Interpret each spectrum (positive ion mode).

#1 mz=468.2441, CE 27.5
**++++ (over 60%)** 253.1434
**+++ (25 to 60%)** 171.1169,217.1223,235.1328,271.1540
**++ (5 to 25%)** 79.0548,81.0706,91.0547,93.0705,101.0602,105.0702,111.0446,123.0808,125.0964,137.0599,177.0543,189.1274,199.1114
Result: Ion formula C20H38NO11+; adduct and structure open.
Assigned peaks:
- 79.0548 C6H7+
- 81.0706 C6H9+
- 91.0547 C7H7+
- 93.0705 C7H9+
- 101.0602 C5H9O2+
- 105.0702 C8H9+
- 111.0446 C6H7O2+
- 123.0808 C8H11O+
- 125.0964 C8H13O+
- 137.0599 C8H9O2+
- 171.1169 C13H15+
- 177.0543 C10H9O3+
- 189.1274 C13H17O+
- 199.1114 C14H15O+
- 217.1223 C14H17O2+
- 235.1328 C14H19O3+
- 253.1434 C14H21O4+
- 271.1540 C14H23O5+ (loss of C6H15NO6)

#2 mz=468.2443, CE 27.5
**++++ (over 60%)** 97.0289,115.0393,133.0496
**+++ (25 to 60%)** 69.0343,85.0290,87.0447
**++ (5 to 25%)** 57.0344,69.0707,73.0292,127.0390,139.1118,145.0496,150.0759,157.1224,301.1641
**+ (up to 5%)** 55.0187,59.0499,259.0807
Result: C20H38NO11+; most likely C20H34O11 as [M+NH4]+. No structure assigned.
Assigned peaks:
- 55.0187 C3H3O+
- 57.0344 C3H5O+
- 59.0499 C3H7O+
- 69.0343 C4H5O+
- 69.0707 C5H9+
- 73.0292 C3H5O2+
- 85.0290 C4H5O2+
- 87.0447 C4H7O2+
- 97.0289 C5H5O2+
- 115.0393 C5H7O3+
- 127.0390 C6H7O3+
- 133.0496 C5H9O4+
- 139.1118 C9H15O+
- 145.0496 C6H9O4+
- 150.0759 C5H12NO4+
- 157.1224 C9H17O2+
- 301.1641 C15H25O6+ (loss of C5H13NO5)

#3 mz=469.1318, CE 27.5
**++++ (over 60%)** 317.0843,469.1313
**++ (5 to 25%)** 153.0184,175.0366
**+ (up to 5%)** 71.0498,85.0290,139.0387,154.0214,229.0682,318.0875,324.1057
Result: C19H26NaO12+; most likely C19H26O12 as [M+Na]+. No structure assigned. Class: Organooxygen compounds.
Assigned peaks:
- 153.0184 C7H5O4+
- 175.0366 C8H8NaO3+
- 317.0843 C11H18NaO9+ (loss of C8H8O3)
- 469.1313 C19H26NaO12+ (precursor)

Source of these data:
Species named by the depositors: Ardisia japonica
MS platform: Q Exactive
Data set: Reference metabolome of Ardisia japonica, several tissues, redundant spectra removed
